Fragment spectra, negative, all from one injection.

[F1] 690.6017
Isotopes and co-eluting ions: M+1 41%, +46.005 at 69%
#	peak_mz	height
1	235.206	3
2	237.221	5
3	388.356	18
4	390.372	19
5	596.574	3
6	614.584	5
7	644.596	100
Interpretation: Composition C43H80NO5-; not identified further. Retention 9.4 min. Energy setting: 35.
Peak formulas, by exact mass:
  237.221: C16H29O-
  388.356: C26H46NO-
  390.372: C26H48NO-
  614.584: C41H76NO2- (loss of C2H4O3)
  644.596: C42H78NO3- (loss of CH2O2)

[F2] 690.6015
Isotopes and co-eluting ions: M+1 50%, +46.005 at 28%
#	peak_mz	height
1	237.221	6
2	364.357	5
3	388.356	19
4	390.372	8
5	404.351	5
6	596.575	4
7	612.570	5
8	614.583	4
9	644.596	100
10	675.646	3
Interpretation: Composition C43H80NO5-; not identified further. Retention 9.5 min. Energy setting: 35.
Peak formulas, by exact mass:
  237.221: C16H29O-
  364.357: C24H46NO-
  388.356: C26H46NO-
  390.372: C26H48NO-
  404.351: C26H46NO2-
  612.570: C41H74NO2- (loss of C2H6O3)
  614.583: C41H76NO2- (loss of C2H4O3)
  644.596: C42H78NO3- (loss of CH2O2)

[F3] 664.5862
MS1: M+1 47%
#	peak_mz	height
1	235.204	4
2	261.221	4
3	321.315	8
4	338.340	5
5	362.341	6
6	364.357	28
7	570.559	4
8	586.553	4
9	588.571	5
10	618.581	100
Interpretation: Composition C41H78NO5-; not identified further. Class: Fatty Acyls. Retention 9.4 min. Energy setting: 35.
Peak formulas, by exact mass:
  235.204: C16H27O-
  261.221: C18H29O-
  321.315: C22H41O-
  338.340: C22H44NO-
  362.341: C24H44NO-
  364.357: C24H46NO-
  586.553: C39H72NO2- (loss of C2H6O3)
  588.571: C39H74NO2- (loss of C2H4O3)
  618.581: C40H76NO3- (loss of CH2O2)

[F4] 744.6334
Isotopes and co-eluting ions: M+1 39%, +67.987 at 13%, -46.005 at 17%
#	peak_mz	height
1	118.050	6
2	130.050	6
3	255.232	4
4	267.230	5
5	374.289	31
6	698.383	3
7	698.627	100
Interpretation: Composition C43H86NO8-; not identified further. Class: Sphingolipids. Retention 9.5 min. Energy setting: 35.
Peak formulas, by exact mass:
  118.050: C4H8NO3-
  130.050: C5H8NO3-
  267.230: C17H31O2-
  374.289: C20H40NO5-
  698.627: C42H84NO6- (loss of CH2O2)

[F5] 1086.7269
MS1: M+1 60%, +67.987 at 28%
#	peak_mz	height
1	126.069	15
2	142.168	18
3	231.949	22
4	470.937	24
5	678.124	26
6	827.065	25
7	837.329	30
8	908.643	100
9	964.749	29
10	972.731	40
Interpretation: Composition C56H105NNaO17-; not identified further. Another ion of the same compound would help confirm this. Retention 9.6 min. Energy setting: 35.
Peak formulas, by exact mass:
  908.643: C49H91NNaO12-

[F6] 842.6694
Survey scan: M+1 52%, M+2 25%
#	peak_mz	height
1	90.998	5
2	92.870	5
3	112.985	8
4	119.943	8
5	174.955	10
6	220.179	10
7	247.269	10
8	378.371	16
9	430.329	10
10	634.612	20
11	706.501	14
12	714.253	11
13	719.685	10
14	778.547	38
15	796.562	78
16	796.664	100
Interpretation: Composition C48H92NO10-; not identified further. Retention 9.6 min. Energy setting: 35.
Peak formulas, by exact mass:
  378.371: C25H48NO-
  430.329: C27H44NO3-
  634.612: C41H80NO3-
  796.664: C47H90NO8- (loss of CH2O2)

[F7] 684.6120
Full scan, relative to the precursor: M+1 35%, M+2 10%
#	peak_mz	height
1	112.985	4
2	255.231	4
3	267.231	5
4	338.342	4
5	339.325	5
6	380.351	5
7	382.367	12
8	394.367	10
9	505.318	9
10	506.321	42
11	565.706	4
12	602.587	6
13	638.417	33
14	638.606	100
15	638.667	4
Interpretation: Composition C41H82NO6-; not identified further. Class: Sphingolipids. Retention 9.6 min. Energy setting: 35.
Peak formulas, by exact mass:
  267.231: C17H31O2-
  338.342: C22H44NO-
  339.325: C22H43O2-
  380.351: C24H46NO2-
  382.367: C24H48NO2-
  394.367: C25H48NO2-
  602.587: C40H76NO2- (loss of CH6O4)
  638.606: C40H80NO4- (loss of CH2O2)

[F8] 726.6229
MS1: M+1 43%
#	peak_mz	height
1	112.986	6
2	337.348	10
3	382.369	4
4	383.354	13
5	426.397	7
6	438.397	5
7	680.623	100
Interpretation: Likely formula C42H83NO5 ([M+HCOO]-, ion C43H84NO7-). Class: Sphingolipids. Retention 9.6 min. Energy setting: 35.
Peak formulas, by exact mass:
  337.348: C23H45O-
  382.369: C24H48NO2-
  426.397: C26H52NO3-
  438.397: C27H52NO3-
  680.623: C42H82NO5- (loss of CH2O2)

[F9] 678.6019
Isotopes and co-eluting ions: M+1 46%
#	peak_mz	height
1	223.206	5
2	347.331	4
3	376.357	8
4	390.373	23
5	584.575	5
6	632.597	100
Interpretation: Composition C42H80NO5-; not identified further. Class: Sphingolipids. Retention 9.6 min. Energy setting: 35.
Peak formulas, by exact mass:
  223.206: C15H27O-
  376.357: C25H46NO-
  390.373: C26H48NO-
  584.575: C40H74NO- (loss of C2H6O4)
  632.597: C41H78NO3- (loss of CH2O2)

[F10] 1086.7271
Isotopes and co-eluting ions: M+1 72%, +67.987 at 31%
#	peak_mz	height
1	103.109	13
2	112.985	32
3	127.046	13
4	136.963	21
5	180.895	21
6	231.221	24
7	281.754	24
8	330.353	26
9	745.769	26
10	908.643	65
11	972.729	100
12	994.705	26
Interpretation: Composition C56H105NNaO17-; not identified further. Another ion of the same compound would help confirm this. Retention 9.5 min. Energy setting: 35.
Peak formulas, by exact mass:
  112.985: C2H2NaO4-
  908.643: C49H91NNaO12-

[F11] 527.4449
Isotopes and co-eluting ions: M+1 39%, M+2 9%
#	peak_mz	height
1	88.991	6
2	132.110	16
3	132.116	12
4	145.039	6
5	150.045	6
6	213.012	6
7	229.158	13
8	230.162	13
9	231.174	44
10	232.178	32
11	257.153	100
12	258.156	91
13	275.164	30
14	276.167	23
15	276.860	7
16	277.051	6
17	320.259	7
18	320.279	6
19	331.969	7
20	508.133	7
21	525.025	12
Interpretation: Likely formula C35H60O3 ([M-H]-, ion C35H59O3-). Retention 9.4 min. Energy setting: 35.
Peak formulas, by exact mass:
  229.158: C16H21O-
  231.174: C16H23O-
  257.153: C17H21O2-
  275.164: C17H23O3-
Structure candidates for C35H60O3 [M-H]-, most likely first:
  CCCCCCCCCCCCCCCCCCOC(=O)C=Cc1cc(C(C)(C)C)c(O)c(C(C)(C)C)c1 0.43
  octadecyl 2-(3,5-ditert-butyl-2-hydroxyphenyl)prop-2-enoate, C=C(C(=O)OCCCCCCCCCCCCCCCCCC)c1cc(C(C)(C)C)cc(C(C)(C)C)c1O 0.05
  not listed 0.52

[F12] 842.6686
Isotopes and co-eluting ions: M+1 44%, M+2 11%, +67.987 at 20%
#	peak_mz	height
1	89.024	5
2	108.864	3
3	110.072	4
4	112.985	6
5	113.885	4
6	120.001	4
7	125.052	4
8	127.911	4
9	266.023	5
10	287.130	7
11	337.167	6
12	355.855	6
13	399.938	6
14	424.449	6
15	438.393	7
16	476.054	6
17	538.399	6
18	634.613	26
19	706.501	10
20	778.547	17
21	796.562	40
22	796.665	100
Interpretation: Composition C48H92NO10-; not identified further. Retention 9.5 min. Energy setting: 35.
Peak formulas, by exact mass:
  89.024: C3H5O3-
  424.449: C28H58NO-
  438.393: C27H52NO3-
  538.399: C27H56NO9-
  634.613: C41H80NO3-
  796.665: C47H90NO8- (loss of CH2O2)

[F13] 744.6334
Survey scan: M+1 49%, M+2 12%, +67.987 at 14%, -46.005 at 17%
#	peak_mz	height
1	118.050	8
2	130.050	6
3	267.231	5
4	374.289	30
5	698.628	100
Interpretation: Composition C43H86NO8-; not identified further. Class: Sphingolipids. Retention 9.5 min. Energy setting: 35.
Peak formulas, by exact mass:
  118.050: C4H8NO3-
  130.050: C5H8NO3-
  267.231: C17H31O2-
  374.289: C20H40NO5-
  698.628: C42H84NO6- (loss of CH2O2)

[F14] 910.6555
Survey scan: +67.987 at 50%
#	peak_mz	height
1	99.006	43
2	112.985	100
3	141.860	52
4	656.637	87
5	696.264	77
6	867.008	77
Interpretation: Composition C49H93NNaO12-; not identified further. Another ion of the same compound would help confirm this. Retention 9.5 min. Energy setting: 35.
Peak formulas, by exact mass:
  99.006: C2H4NaO3-
  112.985: C2H2NaO4-

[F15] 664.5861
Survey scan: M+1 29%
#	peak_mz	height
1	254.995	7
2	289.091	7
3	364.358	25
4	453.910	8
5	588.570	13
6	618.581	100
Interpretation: Composition C41H78NO5-; not identified further. Retention 9.5 min. Energy setting: 35.
Peak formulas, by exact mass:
  364.358: C24H46NO-
  588.570: C39H74NO2- (loss of C2H4O3)
  618.581: C40H76NO3- (loss of CH2O2)

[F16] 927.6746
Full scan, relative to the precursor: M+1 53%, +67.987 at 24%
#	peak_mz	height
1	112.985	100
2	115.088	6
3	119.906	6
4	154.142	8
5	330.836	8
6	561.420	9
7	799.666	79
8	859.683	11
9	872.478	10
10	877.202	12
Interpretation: Composition C49H97N2NaO10P-; not identified further. Another ion of the same compound would help confirm this. Retention 9.6 min. Energy setting: 35.
Peak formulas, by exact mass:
  112.985: C2H2NaO4-
  115.088: C5H11N2O-

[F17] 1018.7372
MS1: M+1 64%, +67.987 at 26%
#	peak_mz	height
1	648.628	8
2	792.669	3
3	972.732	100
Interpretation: Composition C55H104NO15-; not identified further. Class: Sphingolipids. Retention 9.6 min. Energy setting: 35.
Peak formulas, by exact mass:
  648.628: C42H82NO3-
  972.732: C54H102NO13- (loss of CH2O2)

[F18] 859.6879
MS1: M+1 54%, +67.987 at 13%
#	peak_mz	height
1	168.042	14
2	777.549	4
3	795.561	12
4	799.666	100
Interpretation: SM 42:1;O2, C47H95N2O6P, [M+HCOO]-; sphingomyelin by its class-specific fragments. Only the total of carbons and double bonds is known. Retention 9.6 min. Energy setting: 35.
Peak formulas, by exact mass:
  168.042: C4H11NO4P-
  799.666: C46H92N2O6P- (loss of C2H4O2)

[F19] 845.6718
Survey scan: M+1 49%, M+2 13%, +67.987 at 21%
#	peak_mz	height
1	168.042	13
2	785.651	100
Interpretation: Likely formula C46H93N2O6P ([M+HCOO]-, ion C47H94N2O8P-). Class: Sphingolipids. Retention 9.4 min. Energy setting: 35.
Peak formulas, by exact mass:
  168.042: C4H11NO4P-
  785.651: C45H90N2O6P- (loss of C2H4O2)

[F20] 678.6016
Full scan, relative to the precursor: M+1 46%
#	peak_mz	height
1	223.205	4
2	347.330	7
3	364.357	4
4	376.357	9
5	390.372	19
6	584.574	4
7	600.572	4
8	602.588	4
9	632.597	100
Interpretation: Composition C42H80NO5-; not identified further. Class: Sphingolipids. Retention 9.5 min. Energy setting: 35.
Peak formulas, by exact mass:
  347.330: C24H43O-
  364.357: C24H46NO-
  376.357: C25H46NO-
  390.372: C26H48NO-
  584.574: C40H74NO- (loss of C2H6O4)
  600.572: C40H74NO2- (loss of C2H6O3)
  632.597: C41H78NO3- (loss of CH2O2)

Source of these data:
Sample origin: Homo sapiens
Mass spectrometer: Obitrap ID-X Tribrid
This injection: material: tibial bone; decomposition stage: Skeletonised; clinical group: deceased body donor; method: HILIC, negative ESI, metabolomics; time: 790 days post-mortem
Study: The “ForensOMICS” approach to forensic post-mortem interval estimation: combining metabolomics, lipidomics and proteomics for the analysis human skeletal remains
